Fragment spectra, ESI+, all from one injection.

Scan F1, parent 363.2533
mz 119.086, rel 65, annotation C9H11+
mz 133.101, rel 54, annotation C10H13+
mz 135.117, rel 56, annotation C10H15+
mz 137.095, rel 75, annotation C9H13O+
mz 145.101, rel 80, annotation C11H13+
mz 147.117, rel 89, annotation C11H15+
mz 159.117, rel 74, annotation C12H15+
mz 161.132, rel 44, annotation C12H17+
mz 171.117, rel 188, annotation C13H15+
mz 173.132, rel 116, annotation C13H17+
mz 185.131, rel 67
mz 187.149, rel 87, annotation C14H19+
mz 199.149, rel 78, annotation C15H19+
mz 203.144, rel 46
mz 213.163, rel 52, annotation C16H21+
mz 227.179, rel 54, annotation C17H23+
mz 239.180, rel 56
mz 241.197, rel 77
mz 253.195, rel 127, annotation C19H25+
mz 255.211, rel 120, annotation C19H27+
mz 281.226, rel 492, annotation C21H29+ (CH6O4 lost)
mz 282.230, rel 89
mz 297.221, rel 181, annotation C21H29O+ (CH6O3 lost)
mz 298.225, rel 60
mz 299.237, rel 751, annotation C21H31O+ (CH2O2 + H2O lost)
mz 300.239, rel 150
mz 315.232, rel 150, annotation C21H31O2+ (CH4O2 lost)
mz 317.249, rel 174
mz 327.233, rel 303, annotation C22H31O2+ (2 H2O lost)
mz 328.237, rel 68
mz 343.226, rel 181
mz 344.230, rel 74
mz 345.242, rel 999, annotation C22H33O3+ (H2O lost)
mz 346.246, rel 233
mz 361.237, rel 49
mz 363.253, rel 299, annotation C22H35O4+ (precursor)
Interpretation: Ion formula C22H35O4+; adduct and structure open. Retention 4.6 min.

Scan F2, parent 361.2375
mz 119.084, rel 107
mz 133.101, rel 115, annotation C10H13+
mz 145.101, rel 41, annotation C11H13+
mz 159.118, rel 36
mz 171.118, rel 36
mz 173.131, rel 107
mz 185.129, rel 32
mz 187.148, rel 155, annotation C14H19+
mz 239.181, rel 45
mz 257.190, rel 31
mz 269.189, rel 96, annotation C19H25O+ (C3H8O3 lost)
mz 270.189, rel 36
mz 271.208, rel 57
mz 279.210, rel 67, annotation C21H27+ (CH6O4 lost)
mz 297.221, rel 565, annotation C21H29O+ (CH2O2 + H2O lost)
mz 298.224, rel 96
mz 313.216, rel 62, annotation C21H29O2+ (CH4O2 lost)
mz 315.232, rel 791, annotation C21H31O2+ (CH2O2 lost)
mz 316.236, rel 157
mz 341.209, rel 41
mz 343.227, rel 999, annotation C22H31O3+ (H2O lost)
mz 344.230, rel 240
mz 361.237, rel 233, annotation C22H33O4+ (precursor)
Interpretation: Ion C22H33O4+, likely [M+H]+ of C22H32O4; structure open. Retention 4.5 min.
Ranked candidates for C22H32O4 [M+H]+: CC(C(=O)O)C1CCC2C3CCC4CC5CCC4(C)C3(O5)C(=O)CC12C: 0.10; CC(=O)C1(O)CCC2C3CC=C4CC(OC=O)CCC4(C)C3CCC21C: 0.03; CC(=O)C1(C(=O)O)CCC2C3CC=C4CC(O)CCC4(C)C3CCC21C: 0.03; not listed: 0.84

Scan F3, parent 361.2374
mz 119.086, rel 36, annotation C9H11+
mz 133.101, rel 36, annotation C10H13+
mz 145.101, rel 44, annotation C11H13+
mz 159.117, rel 43, annotation C12H15+
mz 171.117, rel 37, annotation C13H15+
mz 173.132, rel 66, annotation C13H17+
mz 185.133, rel 31, annotation C14H17+
mz 187.149, rel 38, annotation C14H19+
mz 227.179, rel 47, annotation C17H23+
mz 239.179, rel 34
mz 241.195, rel 30
mz 255.211, rel 53, annotation C19H27+
mz 257.190, rel 38
mz 269.190, rel 69
mz 279.211, rel 96, annotation C21H27+ (CH6O4 lost)
mz 297.221, rel 484, annotation C21H29O+ (CH2O2 + H2O lost)
mz 298.225, rel 89
mz 315.232, rel 517, annotation C21H31O2+ (CH2O2 lost)
mz 316.235, rel 97
mz 325.216, rel 68, annotation C22H29O2+ (2 H2O lost)
mz 343.227, rel 999, annotation C22H31O3+ (H2O lost)
mz 344.230, rel 219
mz 361.237, rel 284, annotation C22H33O4+ (precursor)
Interpretation: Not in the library, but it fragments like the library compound (C=CC1(C)CC(O)C2(CCC3C(C)(C(=O)O)CCCC3(C)C2=O)C1) offset by +26.0157 = +C2H2. Ion C22H33O4+, neutral C22H32O4. The link is tentative. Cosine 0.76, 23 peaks. Retention 4.7 min.

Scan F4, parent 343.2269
mz 95.087, rel 48
mz 119.085, rel 107, annotation C9H11+
mz 131.085, rel 53, annotation C10H11+
mz 133.100, rel 101, annotation C10H13+
mz 135.118, rel 49
mz 143.087, rel 49
mz 145.101, rel 128, annotation C11H13+
mz 147.116, rel 97, annotation C11H15+
mz 157.102, rel 60, annotation C12H13+
mz 159.116, rel 111, annotation C12H15+
mz 169.101, rel 52, annotation C13H13+
mz 171.116, rel 105
mz 173.132, rel 200, annotation C13H17+
mz 185.133, rel 75, annotation C14H17+
mz 187.148, rel 120, annotation C14H19+
mz 197.133, rel 59, annotation C15H17+
mz 199.147, rel 87, annotation C15H19+
mz 227.180, rel 129, annotation C17H23+
mz 239.180, rel 104
mz 240.232, rel 216
mz 241.196, rel 76, annotation C18H25+
mz 241.236, rel 40
mz 251.179, rel 41, annotation C19H23+ (C3H8O3 lost)
mz 253.196, rel 70, annotation C19H25+ (C3H6O3 lost)
mz 255.211, rel 114, annotation C19H27+ (C3H4O3 lost)
mz 257.189, rel 72, annotation C18H25O+ (C4H6O2 lost)
mz 269.190, rel 166, annotation C19H25O+ (C3H6O2 lost)
mz 279.210, rel 200, annotation C21H27+ (CH2O2 + H2O lost)
mz 280.214, rel 49
mz 297.221, rel 999, annotation C21H29O+ (CH2O2 lost)
mz 298.226, rel 255
mz 299.233, rel 44
mz 315.232, rel 773, annotation C21H31O2+ (CO lost)
mz 316.235, rel 180
mz 325.216, rel 129, annotation C22H29O2+ (H2O lost)
mz 343.227, rel 389, annotation C22H31O3+ (precursor)
Interpretation: Ion formula C22H31O3+; adduct and structure open. Retention 4.7 min.

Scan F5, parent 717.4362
mz 285.184, rel 36
mz 295.206, rel 88, annotation C21H27O+
mz 313.217, rel 184, annotation C21H29O2+
mz 314.220, rel 44
mz 341.211, rel 999, annotation C22H29O3+
mz 342.214, rel 239
mz 343.221, rel 62
mz 345.242, rel 36
mz 359.222, rel 131, annotation C22H31O4+
mz 360.225, rel 35
mz 361.236, rel 37
mz 363.253, rel 90, annotation C22H35O4+
Interpretation: Ion formula C44H61O8+; adduct and structure open. Class: Steroids and steroid derivatives. Retention 4.6 min.

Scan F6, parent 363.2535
mz 119.085, rel 68, annotation C9H11+
mz 133.100, rel 40
mz 145.102, rel 39
mz 147.116, rel 85, annotation C11H15+
mz 149.131, rel 34
mz 159.117, rel 44, annotation C12H15+
mz 171.117, rel 55, annotation C13H15+
mz 173.132, rel 112, annotation C13H17+
mz 187.146, rel 66
mz 199.146, rel 36
mz 253.195, rel 48, annotation C19H25+
mz 255.209, rel 32
mz 259.204, rel 46
mz 281.226, rel 197, annotation C21H29+ (CH6O4 lost)
mz 282.228, rel 31
mz 299.238, rel 410, annotation C21H31O+ (CH2O2 + H2O lost)
mz 300.240, rel 51
mz 317.246, rel 254
mz 318.250, rel 57
mz 327.230, rel 238
mz 328.235, rel 61
mz 345.242, rel 999, annotation C22H33O3+ (H2O lost)
mz 346.245, rel 238
mz 347.250, rel 35
mz 363.250, rel 411, annotation C22H35O4+ (precursor)
Interpretation: Ion C22H35O4+, likely [M+H]+ of C22H34O4; structure open. Retention 4.4 min.

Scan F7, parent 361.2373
mz 119.085, rel 38
mz 133.101, rel 35
mz 145.101, rel 41, annotation C11H13+
mz 147.117, rel 30
mz 159.117, rel 45, annotation C12H15+
mz 169.101, rel 35
mz 171.116, rel 36
mz 173.133, rel 80, annotation C13H17+
mz 185.131, rel 32
mz 187.147, rel 40, annotation C14H19+
mz 199.148, rel 34
mz 227.178, rel 49
mz 239.179, rel 36
mz 241.195, rel 36
mz 255.209, rel 64
mz 257.190, rel 46, annotation C18H25O+
mz 269.190, rel 70, annotation C19H25O+ (C3H8O3 lost)
mz 279.211, rel 126, annotation C21H27+ (CH6O4 lost)
mz 297.221, rel 515, annotation C21H29O+ (CH2O2 + H2O lost)
mz 298.224, rel 102
mz 315.232, rel 528, annotation C21H31O2+ (CH2O2 lost)
mz 316.235, rel 111
mz 325.215, rel 68
mz 343.227, rel 999, annotation C22H31O3+ (H2O lost)
mz 344.231, rel 224
mz 361.238, rel 329, annotation C22H33O4+ (precursor)
Interpretation: Ion formula C22H33O4+; adduct and structure open. Retention 4.7 min.

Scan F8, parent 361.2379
mz 95.086, rel 36
mz 119.085, rel 116, annotation C9H11+
mz 133.099, rel 58
mz 145.102, rel 72, annotation C11H13+
mz 147.117, rel 37
mz 157.100, rel 35
mz 159.119, rel 38
mz 169.098, rel 61
mz 171.118, rel 42
mz 173.131, rel 86
mz 175.152, rel 47
mz 179.105, rel 45
mz 185.132, rel 36
mz 187.148, rel 56, annotation C14H19+
mz 211.148, rel 38
mz 223.141, rel 37
mz 239.180, rel 111, annotation C18H23+
mz 251.177, rel 54
mz 255.168, rel 42
mz 257.189, rel 57, annotation C18H25O+
mz 269.189, rel 164, annotation C19H25O+ (C3H8O3 lost)
mz 273.182, rel 51
mz 285.185, rel 39
mz 297.220, rel 671, annotation C21H29O+ (CH2O2 + H2O lost)
mz 298.226, rel 81
mz 313.218, rel 51
mz 315.232, rel 817, annotation C21H31O2+ (CH2O2 lost)
mz 316.235, rel 147
mz 317.236, rel 38
mz 325.217, rel 154
mz 341.212, rel 74
mz 342.215, rel 68
mz 343.226, rel 999, annotation C22H31O3+ (H2O lost)
mz 344.232, rel 158
mz 359.223, rel 36
mz 361.237, rel 580, annotation C22H33O4+ (precursor)
Interpretation: Ion C22H33O4+, likely [M+H]+ of C22H32O4; structure open. Retention 4.6 min.
Ranked candidates for C22H32O4 [M+H]+: CC(C(=O)O)C1CCC2C3CCC4CC5CCC4(C)C3(O5)C(=O)CC12C: 0.10; CC(=O)C1(O)CCC2C3CC=C4CC(OC=O)CCC4(C)C3CCC21C: 0.03; CC(=O)C1(C(=O)O)CCC2C3CC=C4CC(O)CCC4(C)C3CCC21C: 0.03; not listed: 0.84

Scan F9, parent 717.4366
mz 285.185, rel 44, annotation C19H25O2+
mz 295.206, rel 88, annotation C21H27O+
mz 313.216, rel 185, annotation C21H29O2+
mz 314.219, rel 39
mz 341.211, rel 999, annotation C22H29O3+
mz 342.214, rel 247
mz 343.223, rel 69
mz 359.222, rel 139, annotation C22H31O4+
Interpretation: Ion formula C44H61O8+; adduct and structure open. Class: Steroids and steroid derivatives. Retention 4.6 min.

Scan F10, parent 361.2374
mz 119.086, rel 38
mz 133.101, rel 40
mz 145.101, rel 46, annotation C11H13+
mz 147.117, rel 31
mz 159.117, rel 44, annotation C12H15+
mz 171.117, rel 43, annotation C13H15+
mz 173.133, rel 69, annotation C13H17+
mz 185.132, rel 30
mz 187.148, rel 43, annotation C14H19+
mz 199.148, rel 30
mz 227.180, rel 53, annotation C17H23+
mz 239.180, rel 31
mz 255.211, rel 57, annotation C19H27+
mz 257.190, rel 37
mz 269.190, rel 75, annotation C19H25O+ (C3H8O3 lost)
mz 279.211, rel 92, annotation C21H27+ (CH6O4 lost)
mz 297.221, rel 486, annotation C21H29O+ (CH2O2 + H2O lost)
mz 298.225, rel 93
mz 315.232, rel 501, annotation C21H31O2+ (CH2O2 lost)
mz 316.235, rel 102
mz 325.216, rel 70, annotation C22H29O2+ (2 H2O lost)
mz 343.227, rel 999, annotation C22H31O3+ (H2O lost)
mz 344.230, rel 224
mz 345.238, rel 53
mz 361.237, rel 300, annotation C22H33O4+ (precursor)
Interpretation: Ion formula C22H33O4+; adduct and structure open. Retention 4.7 min.

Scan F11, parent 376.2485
mz 131.087, rel 107
mz 135.080, rel 166, annotation C9H11O+
mz 145.101, rel 108, annotation C11H13+
mz 159.117, rel 102, annotation C12H15+
mz 171.117, rel 164, annotation C13H15+
mz 176.145, rel 96
mz 183.118, rel 106
mz 185.133, rel 128
mz 197.131, rel 219
mz 221.134, rel 111
mz 225.166, rel 79
mz 226.166, rel 82
mz 237.164, rel 128
mz 251.177, rel 91
mz 253.192, rel 225
mz 254.190, rel 98, annotation C18H24N+
mz 255.171, rel 119
mz 271.202, rel 95
mz 277.194, rel 116
mz 279.209, rel 117
mz 282.183, rel 104, annotation C16H26O4+•
mz 284.236, rel 128, annotation C20H30N+ (C2H4O4 lost)
mz 285.185, rel 159, annotation C19H25O2+ (C3H9NO2 lost)
mz 285.244, rel 91
mz 294.221, rel 238, annotation C21H28N+ (CH6O4 lost)
mz 295.205, rel 108, annotation C21H27O+ (CH7NO3 lost)
mz 312.231, rel 999, annotation C21H30NO+ (CH2O2 + H2O lost)
mz 313.215, rel 505, annotation C21H29O2+ (CH5NO2 lost)
mz 328.228, rel 87
mz 330.243, rel 116, annotation C21H32NO2+ (CH2O2 lost)
mz 340.224, rel 156
mz 341.211, rel 707, annotation C22H29O3+ (H2O + NH3 lost)
mz 342.217, rel 95
mz 358.237, rel 632, annotation C22H32NO3+ (H2O lost)
mz 359.228, rel 162
mz 376.248, rel 522, annotation C22H34NO4+ (precursor)
Interpretation: Ion formula C22H34NO4+; adduct and structure open. Retention 4.4 min.

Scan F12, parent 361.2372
mz 119.086, rel 45, annotation C9H11+
mz 133.101, rel 54, annotation C10H13+
mz 145.100, rel 34
mz 159.115, rel 53
mz 173.131, rel 65
mz 175.150, rel 38
mz 183.116, rel 42
mz 185.132, rel 38
mz 187.150, rel 92
mz 239.178, rel 31
mz 269.192, rel 53
mz 297.222, rel 406, annotation C21H29O+ (CH2O2 + H2O lost)
mz 298.224, rel 71
mz 313.217, rel 43
mz 315.232, rel 660, annotation C21H31O2+ (CH2O2 lost)
mz 316.235, rel 144
mz 325.216, rel 36
mz 341.208, rel 59
mz 343.227, rel 999, annotation C22H31O3+ (H2O lost)
mz 344.228, rel 222
mz 345.235, rel 32
mz 361.237, rel 246, annotation C22H33O4+ (precursor)
Interpretation: Ion C22H33O4+, likely [M+H]+ of C22H32O4; structure open. Retention 4.6 min.
Ranked candidates for C22H32O4 [M+H]+: CC(C(=O)O)C1CCC2C3CCC4CC5CCC4(C)C3(O5)C(=O)CC12C: 0.10; CC(=O)C1(O)CCC2C3CC=C4CC(OC=O)CCC4(C)C3CCC21C: 0.03; CC(=O)C1(C(=O)O)CCC2C3CC=C4CC(O)CCC4(C)C3CCC21C: 0.03; not listed: 0.84

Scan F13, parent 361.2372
mz 119.086, rel 37
mz 133.101, rel 34
mz 145.101, rel 41, annotation C11H13+
mz 159.117, rel 41, annotation C12H15+
mz 171.117, rel 37
mz 173.132, rel 60, annotation C13H17+
mz 187.148, rel 38
mz 227.179, rel 43, annotation C17H23+
mz 239.179, rel 34
mz 255.210, rel 49, annotation C19H27+
mz 257.190, rel 36
mz 269.190, rel 66, annotation C19H25O+ (C3H8O3 lost)
mz 279.211, rel 86, annotation C21H27+ (CH6O4 lost)
mz 297.221, rel 447, annotation C21H29O+ (CH2O2 + H2O lost)
mz 298.224, rel 89
mz 315.232, rel 493, annotation C21H31O2+ (CH2O2 lost)
mz 316.235, rel 98
mz 325.216, rel 69, annotation C22H29O2+ (2 H2O lost)
mz 343.227, rel 999, annotation C22H31O3+ (H2O lost)
mz 344.229, rel 229
mz 361.237, rel 297, annotation C22H33O4+ (precursor)
Interpretation: Ion formula C22H33O4+; adduct and structure open. Retention 4.7 min.

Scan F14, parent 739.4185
mz 253.196, rel 42
mz 255.210, rel 36
mz 281.226, rel 124, annotation C21H29+
mz 285.184, rel 48
mz 295.207, rel 62
mz 297.223, rel 40
mz 299.237, rel 222, annotation C21H31O+
mz 300.242, rel 47
mz 313.216, rel 133, annotation C21H29O2+
mz 314.220, rel 38
mz 315.232, rel 30
mz 317.247, rel 59, annotation C21H33O2+
mz 327.233, rel 119, annotation C22H31O2+
mz 341.211, rel 170, annotation C22H29O3+
mz 342.215, rel 67
mz 343.223, rel 62
mz 345.243, rel 438, annotation C22H33O3+
mz 346.245, rel 87
mz 359.222, rel 91, annotation C22H31O4+
mz 360.226, rel 41
mz 361.235, rel 77, annotation C20H34NaO4+
mz 363.253, rel 999, annotation C22H35O4+
mz 364.257, rel 186
mz 376.248, rel 281
mz 377.252, rel 103
mz 378.261, rel 70
mz 380.280, rel 64
mz 381.204, rel 830, annotation C22H30NaO4+
mz 382.209, rel 205
mz 383.217, rel 155
mz 385.236, rel 519, annotation C22H34NaO4+
mz 386.238, rel 71
mz 399.214, rel 175, annotation C22H32NaO5+
mz 400.217, rel 45
mz 561.334, rel 44, annotation C37H46NaO3+
mz 739.420, rel 196, annotation C44H60NaO8+ (precursor)
Interpretation: Ion formula C44H60NaO8+; adduct and structure open. Another ion of the same compound would help confirm this. Retention 4.6 min.

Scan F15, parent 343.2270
mz 95.085, rel 55, annotation C7H11+
mz 119.086, rel 135, annotation C9H11+
mz 131.085, rel 99, annotation C10H11+
mz 133.101, rel 100, annotation C10H13+
mz 145.101, rel 110, annotation C11H13+
mz 147.117, rel 103, annotation C11H15+
mz 157.100, rel 59
mz 159.117, rel 161, annotation C12H15+
mz 161.132, rel 53, annotation C12H17+
mz 169.101, rel 76, annotation C13H13+
mz 171.117, rel 146, annotation C13H15+
mz 173.131, rel 168
mz 183.117, rel 68, annotation C14H15+
mz 185.132, rel 89, annotation C14H17+
mz 187.149, rel 109
mz 197.133, rel 59, annotation C15H17+
mz 199.148, rel 100, annotation C15H19+
mz 227.179, rel 156, annotation C17H23+
mz 239.180, rel 70, annotation C18H23+
mz 240.232, rel 228
mz 241.196, rel 102, annotation C18H25+
mz 253.194, rel 72, annotation C19H25+ (C3H6O3 lost)
mz 255.212, rel 142
mz 257.189, rel 101, annotation C18H25O+ (C4H6O2 lost)
mz 269.189, rel 103, annotation C19H25O+ (C3H6O2 lost)
mz 279.210, rel 189, annotation C21H27+ (CH2O2 + H2O lost)
mz 281.226, rel 119, annotation C21H29+ (CH2O3 lost)
mz 297.221, rel 999, annotation C21H29O+ (CH2O2 lost)
mz 298.224, rel 241
mz 299.238, rel 123
mz 315.231, rel 651, annotation C21H31O2+ (CO lost)
mz 316.235, rel 159
mz 317.245, rel 52
mz 325.215, rel 104, annotation C22H29O2+ (H2O lost)
mz 327.230, rel 79
mz 343.227, rel 355, annotation C22H31O3+ (precursor)
Interpretation: Ion formula C22H31O3+; adduct and structure open. Retention 4.7 min.

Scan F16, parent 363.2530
mz 119.085, rel 34
mz 121.100, rel 49
mz 133.101, rel 34
mz 143.086, rel 30
mz 145.102, rel 38
mz 147.117, rel 54, annotation C11H15+
mz 149.133, rel 36
mz 161.132, rel 50, annotation C12H17+
mz 171.116, rel 40, annotation C13H15+
mz 173.133, rel 120, annotation C13H17+
mz 185.131, rel 38
mz 187.147, rel 49, annotation C14H19+
mz 199.146, rel 45
mz 241.196, rel 32
mz 253.193, rel 63
mz 259.206, rel 37
mz 271.207, rel 34
mz 281.226, rel 249, annotation C21H29+ (CH6O4 lost)
mz 282.232, rel 40
mz 299.237, rel 421, annotation C21H31O+ (CH2O2 + H2O lost)
mz 300.241, rel 73
mz 317.248, rel 308, annotation C21H33O2+ (CH2O2 lost)
mz 318.250, rel 62
mz 327.232, rel 253, annotation C22H31O2+ (2 H2O lost)
mz 328.235, rel 51
mz 345.242, rel 999, annotation C22H33O3+ (H2O lost)
mz 346.247, rel 207
mz 363.252, rel 307, annotation C22H35O4+ (precursor)
Interpretation: Ion C22H35O4+, likely [M+H]+ of C22H34O4; structure open. Retention 4.4 min.

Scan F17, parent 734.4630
mz 253.195, rel 53, annotation C19H25+
mz 255.173, rel 33
mz 267.173, rel 31
mz 271.206, rel 36
mz 285.185, rel 152, annotation C19H25O2+
mz 295.205, rel 181, annotation C21H27O+
mz 296.209, rel 37
mz 297.221, rel 80, annotation C21H29O+
mz 313.216, rel 347, annotation C21H29O2+
mz 314.221, rel 81
mz 315.229, rel 31
mz 323.200, rel 35
mz 325.214, rel 31
mz 341.211, rel 606, annotation C22H29O3+
mz 342.214, rel 167
mz 343.227, rel 79, annotation C22H31O3+
mz 359.221, rel 285, annotation C22H31O4+
mz 360.225, rel 73
mz 361.234, rel 79
mz 376.248, rel 999, annotation C22H34NO4+
mz 377.252, rel 236
mz 378.196, rel 41
mz 378.261, rel 146
mz 381.203, rel 381
mz 399.212, rel 80
mz 557.304, rel 30
Interpretation: Ion formula C44H64NO8+; adduct and structure open. Another ion of the same compound would help confirm this. Retention 4.6 min.

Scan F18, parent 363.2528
mz 119.087, rel 59
mz 121.099, rel 32
mz 133.100, rel 52, annotation C10H13+
mz 135.118, rel 43
mz 145.101, rel 55, annotation C11H13+
mz 149.133, rel 39
mz 159.115, rel 41
mz 161.134, rel 50
mz 171.117, rel 67, annotation C13H15+
mz 173.131, rel 84
mz 185.133, rel 54, annotation C14H17+
mz 199.148, rel 53, annotation C15H19+
mz 201.164, rel 35
mz 241.195, rel 57, annotation C18H25+
mz 253.193, rel 72
mz 255.212, rel 37
mz 257.226, rel 37
mz 259.206, rel 42, annotation C18H27O+
mz 281.227, rel 312, annotation C21H29+ (CH6O4 lost)
mz 282.233, rel 44
mz 299.237, rel 535, annotation C21H31O+ (CH2O2 + H2O lost)
mz 300.240, rel 102
mz 317.247, rel 286, annotation C21H33O2+ (CH2O2 lost)
mz 318.252, rel 94
mz 327.232, rel 285, annotation C22H31O2+ (2 H2O lost)
mz 328.233, rel 39
mz 345.242, rel 999, annotation C22H33O3+ (H2O lost)
mz 346.246, rel 226
mz 363.253, rel 425, annotation C22H35O4+ (precursor)
Interpretation: Ion C22H35O4+, likely [M+H]+ of C22H34O4; structure open. Retention 4.4 min.

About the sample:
Organism: Homo sapiens
Mass spectrometer: maXis impact HD
Preparation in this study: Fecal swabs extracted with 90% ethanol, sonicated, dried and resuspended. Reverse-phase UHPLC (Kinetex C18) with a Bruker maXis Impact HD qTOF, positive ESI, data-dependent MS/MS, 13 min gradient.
Material: stool (fecal swab)
Extract: 90% ethanol-water
Method: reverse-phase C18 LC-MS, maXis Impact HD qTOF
Project: American Gut Phase 1 - Metabolomics
